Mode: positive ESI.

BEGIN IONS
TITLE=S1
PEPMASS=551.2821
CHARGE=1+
95.0104 7 C3H4NaO2+
113.0207 11 C3H6NaO3+
185.0419 17 C6H10NaO5+
191.1044 7 C10H16NaO2+
201.0367 37 C6H10NaO6+
203.0524 100 C6H12NaO6+
371.2192 22 C21H32NaO4+
373.2336 10 C21H34NaO4+
423.2374 6 C23H35O7+
END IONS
Ion C27H44NaO10+, likely [M+Na]+ of C27H44O10; structure open. Retention 4.1 min.
Possible structures for C27H44O10 [M+Na]+ (probability): C=CC(C)(CCC=C(CO)CCC=C(C)CC(O)C=C(C)C(=O)OC)OC1OC(CO)C(O)C(O)C1O, p=0.37; none of these, p=0.63

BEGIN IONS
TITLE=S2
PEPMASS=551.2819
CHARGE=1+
201.0367 48 C6H10NaO6+
203.0523 79 C6H12NaO6+
243.1718 5 C15H24NaO+
371.2189 100 C21H32NaO4+
373.2343 97 C21H34NaO4+
389.2285 5 C21H34NaO5+
423.2344 32 C21H36NaO7+
551.2822 50 precursor
END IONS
Ion C27H44NaO10+, likely [M+Na]+ of C27H44O10; structure open. Class: Prenol lipids. Retention 4.1 min.
Possible structures for C27H44O10 [M+Na]+ (probability): C=CC(C)(CCC=C(CO)CCC=C(C)CC(O)C=C(C)C(=O)OC)OC1OC(CO)C(O)C(O)C1O, p=0.37; none of these, p=0.63

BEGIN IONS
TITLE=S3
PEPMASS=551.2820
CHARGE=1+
201.0367 45 C6H10NaO6+
203.0523 76 C6H12NaO6+
243.1716 5 C15H24NaO+
371.2190 100 C21H32NaO4+
373.2344 98 C21H34NaO4+
389.2290 5 C21H34NaO5+
423.2348 33 C21H36NaO7+
551.2820 52 precursor
END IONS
Ion C27H44NaO10+, likely [M+Na]+ of C27H44O10; structure open. Retention 4.2 min.
Possible structures for C27H44O10 [M+Na]+ (probability): C=CC(C)(CCC=C(CO)CCC=C(C)CC(O)C=C(C)C(=O)OC)OC1OC(CO)C(O)C(O)C1O, p=0.37; none of these, p=0.63

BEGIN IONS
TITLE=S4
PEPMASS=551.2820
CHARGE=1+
95.0104 10 C3H4NaO2+
113.0208 12 C3H6NaO3+
185.0416 15 C6H10NaO5+
191.1039 11 C10H16NaO2+
201.0363 39 C6H10NaO6+
203.0524 100 C6H12NaO6+
371.2183 23 C21H32NaO4+
373.2336 10
END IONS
Ion C27H44NaO10+, likely [M+Na]+ of C27H44O10; structure open. Retention 4.2 min.
Possible structures for C27H44O10 [M+Na]+ (probability): C=CC(C)(CCC=C(CO)CCC=C(C)CC(O)C=C(C)C(=O)OC)OC1OC(CO)C(O)C(O)C1O, p=0.37; none of these, p=0.63

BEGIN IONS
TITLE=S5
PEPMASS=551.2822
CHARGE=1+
201.0366 46 C6H10NaO6+
203.0523 72 C6H12NaO6+
243.1716 4 C15H24NaO+
245.1862 4
371.2187 100 C21H32NaO4+
373.2344 93 C21H34NaO4+
389.2298 4 C21H34NaO5+
423.2348 31 C21H36NaO7+
551.2816 54 precursor
END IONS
Ion C27H44NaO10+, likely [M+Na]+ of C27H44O10; structure open. Class: Prenol lipids. Retention 4.2 min.
Possible structures for C27H44O10 [M+Na]+ (probability): C=CC(C)(CCC=C(CO)CCC=C(C)CC(O)C=C(C)C(=O)OC)OC1OC(CO)C(O)C(O)C1O, p=0.37; none of these, p=0.63

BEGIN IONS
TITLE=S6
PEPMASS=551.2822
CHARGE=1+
95.0103 8 C3H4NaO2+
109.1087 5
112.0120 4
113.0208 7 C3H6NaO3+
185.0418 20 C6H10NaO5+
201.0369 44 C6H10NaO6+
203.0520 100 C6H12NaO6+
365.0243 6
371.2174 22
389.2318 5 C23H33O5+
394.0059 6
END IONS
Ion C27H44NaO10+, likely [M+Na]+ of C27H44O10; structure open. Retention 4.2 min.
Possible structures for C27H44O10 [M+Na]+ (probability): C=CC(C)(CCC=C(CO)CCC=C(C)CC(O)C=C(C)C(=O)OC)OC1OC(CO)C(O)C(O)C1O, p=0.37; none of these, p=0.63

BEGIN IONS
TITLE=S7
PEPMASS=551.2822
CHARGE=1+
201.0365 43 C6H10NaO6+
203.0526 66 C6H12NaO6+
215.0345 16 C12H7O4+
243.1699 7
371.2190 100 C21H32NaO4+
373.2343 93 C21H34NaO4+
423.2353 32 C21H36NaO7+
551.2837 53 precursor
END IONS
Ion C27H44NaO10+, likely [M+Na]+ of C27H44O10; structure open. Retention 4.2 min.
Possible structures for C27H44O10 [M+Na]+ (probability): C=CC(C)(CCC=C(CO)CCC=C(C)CC(O)C=C(C)C(=O)OC)OC1OC(CO)C(O)C(O)C1O, p=0.37; none of these, p=0.63

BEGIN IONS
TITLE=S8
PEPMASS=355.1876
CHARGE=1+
81.0336 6 C5H5O+
81.0697 6 C6H9+
103.0542 40 C8H7+
109.0283 25 C6H5O2+
131.0490 100 C9H7O+
161.0288 5
249.0609 6
END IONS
Ion formula C20H28NaO4+; adduct and structure open. This ion alone may not settle the call. Retention 5.6 min.

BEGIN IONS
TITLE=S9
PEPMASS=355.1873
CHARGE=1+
81.0335 20 C5H5O+
81.0699 4 C6H9+
95.0484 4 C6H7O+
103.0542 92 C8H7+
109.0283 25 C6H5O2+
119.0187 5
131.0490 100 C9H7O+
161.0289 7
220.0764 4
249.0601 4
END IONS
Ion formula C20H28NaO4+; adduct and structure open. This ion alone may not settle the call. Retention 5.6 min.

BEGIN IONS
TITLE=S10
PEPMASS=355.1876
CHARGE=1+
103.0542 32 C8H7+
109.0283 29 C6H5O2+
131.0489 100 C9H7O+
138.1752 4
143.0186 5
154.0862 5
220.0695 6
249.0605 5
END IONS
Ion formula C20H28NaO4+; adduct and structure open. This ion alone may not settle the call. Retention 5.6 min.

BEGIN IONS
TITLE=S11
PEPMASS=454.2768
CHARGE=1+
128.0318 13 C3H7NNaO3+
183.0989 10
197.1146 11
262.1412 7 C13H21NNaO3+
266.1362 2 C12H21NNaO4+
276.1567 5
280.1515 45 C13H23NNaO4+
294.1673 32 C14H25NNaO4+
349.2353 2 C19H34NaO4+
367.2447 44 C19H36NaO5+
392.2755 6
436.2663 29 C22H39NNaO6+
454.2768 100 precursor
END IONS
Tentative: 3-hydroxy-2-[[3-(3-hydroxy-6-methyloctanoyl)oxy-8-methylnonanoyl]amino]propanoic acid (C22H41NO7, [M+Na]+), CCC(C)CCC(O)CC(=O)OC(CCCCC(C)C)CC(=O)NC(CO)C(=O)O, or a close isomer. Retention 5.9 min.

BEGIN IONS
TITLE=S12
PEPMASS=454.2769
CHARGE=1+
128.0316 10 C3H7NNaO3+
183.0989 5
197.1144 16
197.8660 3
262.1400 11
266.1369 3 C12H21NNaO4+
276.1555 5
280.1517 41 C13H23NNaO4+
282.1775 3
294.1672 32 C14H25NNaO4+
367.2445 42 C19H36NaO5+
392.2733 3
436.2660 30 C22H39NNaO6+
454.2767 100 precursor
END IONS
C22H41NO7, [M+Na]+: 3-hydroxy-2-[[3-(3-hydroxy-6-methyloctanoyl)oxy-8-methylnonanoyl]amino]propanoic acid or an isomer (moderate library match). CCC(C)CCC(O)CC(=O)OC(CCCCC(C)C)CC(=O)NC(CO)C(=O)O. Retention 5.9 min.

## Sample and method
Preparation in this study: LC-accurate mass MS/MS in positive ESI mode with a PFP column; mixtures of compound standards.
This injection: material: mixture of reference compounds (metabolites and exposome chemicals); method: positive ESI, PFP column; run type: standard
Study: 2022 CASMI Contest - Raw Data
Tags: CASMI Metabolomics
